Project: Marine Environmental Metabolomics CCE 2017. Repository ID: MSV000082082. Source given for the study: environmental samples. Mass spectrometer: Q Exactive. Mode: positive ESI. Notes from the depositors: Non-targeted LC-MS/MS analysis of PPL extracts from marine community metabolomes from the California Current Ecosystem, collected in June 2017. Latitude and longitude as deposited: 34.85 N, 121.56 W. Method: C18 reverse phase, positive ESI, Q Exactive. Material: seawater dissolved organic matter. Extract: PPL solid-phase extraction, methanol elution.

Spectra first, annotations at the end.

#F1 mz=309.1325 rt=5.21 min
309.1327   100 (precursor), 291.1594   27, 291.1228   78 (C16H19O5+ (loss of H2O)), 273.1123   41 (C16H17O4+ (loss of 2 H2O))
263.1271   77 (C15H19O4+ (loss of CH2O2)), 245.1530   27, 245.1169   74 (C15H17O3+ (loss of CH2O2 + H2O)), 227.1070   28 (C15H15O2+ (loss of CH6O4))
217.1224   59 (C14H17O2+ (loss of C2H4O4)), 203.1069   46 (C13H15O2+), 199.1118   33 (C14H15O+), 189.0918   29 (C12H13O2+)
175.1118   38 (C12H15O+), 173.1327   29 (C13H17+), 171.1167   32 (C13H15+), 159.1167   29 (C12H15+)
157.1014   29 (C12H13+), 119.0856   28 (C9H11+)
#F2 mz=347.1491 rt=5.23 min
347.1495   100 (precursor), 329.1767   18, 329.1393   34 (C19H21O5+ (loss of H2O)), 311.1271   14 (C19H19O4+ (loss of 2 H2O))
301.1433   35 (C18H21O4+ (loss of CH2O2)), 283.1691   16, 283.1330   28 (C18H19O3+ (loss of CH2O2 + H2O)), 273.1486   15 (C17H21O3+ (loss of C2H2O3))
255.1381   21 (C17H19O2+ (loss of C2H4O4)), 241.1226   18 (C16H17O2+), 239.1433   14 (C17H19O+), 227.1429   18 (C16H19O+)
213.1275   16 (C15H17O+), 185.0962   15 (C13H13O+), 171.1172   17 (C13H15+), 159.1171   18 (C12H15+)
157.1017   18 (C12H13+), 119.0858   17 (C9H11+)
#F3 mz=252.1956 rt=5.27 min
252.1957   100 (precursor), 235.1697   6 (C15H23O2+ (loss of NH3)), 234.1130   12, 217.1597   6 (C15H21O+ (loss of H2O + NH3))
192.1013   11, 189.1643   5 (C14H21+ (loss of CH5NO2)), 161.1327   32 (C12H17+ (loss of C3H9NO2)), 161.0962   6
159.1167   6 (C12H15+ (loss of C3H11NO2)), 147.1170   8 (C11H15+), 133.1013   15 (C10H13+), 121.1013   9 (C9H13+)
119.0857   13 (C9H11+), 107.0856   15 (C8H11+), 105.0699   14 (C8H9+), 95.0857   6 (C7H11+)
93.0700   7 (C7H9+), 81.0700   6 (C6H9+)
#F4 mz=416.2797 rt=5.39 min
416.2821   100 (precursor), 398.2697   38 (C25H36NO3+ (loss of H2O)), 381.1520   3, 380.2594   5 (C25H34NO2+ (loss of 2 H2O))
363.1448   3, 353.1626   2, 335.1503   3, 317.1389   2
274.2164   22 (C18H28NO+), 218.1913   2 (C15H24N+), 190.1592   20 (C13H20N+), 188.1434   5 (C13H18N+)
178.1593   4 (C12H20N+), 177.1510   4 (C12H19N+•), 176.1443   2 (C12H18N+), 162.1278   2 (C11H16N+)
138.1278   5 (C9H16N+), 109.1015   2 (C8H13+)
#F5 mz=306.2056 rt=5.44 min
306.2063   100 (precursor), 288.1959   42 (C18H26NO2+ (loss of H2O)), 288.1623   10, 288.1286   11
270.1856   13 (C18H24NO+ (loss of 2 H2O)), 235.1484   14 (C18H19+ (loss of H9NO3)), 225.1639   16 (C17H21+ (loss of CH7NO3)), 211.1480   10 (C16H19+ (loss of C2H9NO3))
171.1170   34 (C13H15+), 160.1121   10 (C11H14N+), 157.1014   18 (C12H13+), 143.0858   28 (C11H11+)
131.0857   41 (C10H11+), 129.0702   21 (C10H9+), 117.0699   66 (C9H9+), 105.0699   10 (C8H9+)
95.0857   12 (C7H11+), 91.0544   38 (C7H7+)
#F6 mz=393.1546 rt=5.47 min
393.1534   100 (precursor), 375.1828   27, 375.1436   53 (C20H23O7+ (loss of H2O)), 357.1714   21
357.1337   28 (C20H21O6+ (loss of 2 H2O)), 347.1498   33 (C19H23O6+ (loss of CH2O2)), 329.1754   19, 329.1384   39 (C19H21O5+ (loss of CH2O2 + H2O))
311.1640   20, 311.1276   25 (C19H19O4+ (loss of CH6O4)), 301.1436   26 (C18H21O4+ (loss of C2H4O4)), 287.1282   17 (C17H19O4+)
283.1331   25 (C18H19O3+), 269.1162   16, 255.1372   16 (C17H19O2+), 241.1218   18 (C16H17O2+)
213.1282   16 (C15H17O+), 173.0964   15 (C12H13O+)
#F7 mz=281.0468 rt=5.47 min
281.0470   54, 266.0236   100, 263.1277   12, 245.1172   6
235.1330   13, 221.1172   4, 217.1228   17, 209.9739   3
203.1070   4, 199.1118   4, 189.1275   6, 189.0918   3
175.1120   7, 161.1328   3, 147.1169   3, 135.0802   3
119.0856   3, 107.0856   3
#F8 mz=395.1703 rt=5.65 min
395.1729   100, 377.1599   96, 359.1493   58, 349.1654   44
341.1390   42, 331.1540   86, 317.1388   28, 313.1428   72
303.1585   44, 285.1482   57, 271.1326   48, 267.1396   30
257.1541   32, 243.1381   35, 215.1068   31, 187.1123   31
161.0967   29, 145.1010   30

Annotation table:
F1 (309.1325): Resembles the [M+H]+ spectrum of 14-Hydroxy-Parthenolide (C=C1C(=O)OC2C1CCC(CO)=CCCC1(C)OC21, m/z 265.1434); the precursor differs by +CO2. 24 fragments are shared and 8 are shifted. Formula C16H20O6, [M+H]+. The link is tentative.
F2 (347.1491): Composition C19H23O6+; not identified further.
F3 (252.1956): Composition C15H26NO2+; not identified further.
F4 (416.2797): Ion C25H38NO4+, likely [M+H]+ of C25H37NO4; structure open. Confidence 0.80.
Candidates for C25H37NO4 [M+H]+, with the chance of each: Phomacin C, CC1=CC2C=C(C)C(C)C3C(CC(C)C)NC(=O)C23C(=O)C=CC(O)CC(CO)C1 (9%) | Cytochrysin B, CC1=CC2C=C(C)C(C)C3C(CC(C)C)NC(=O)C23OC(=O)C=CC(O)CC(C)C1 (4%) | something else (87%)
F5 (306.2056): Ion formula probably C18H28NO3+.
F6 (393.1546): Composition C20H25O8+; not identified further.
F7 (281.0468): Not annotated.
F8 (395.1703): No confident match or formula.
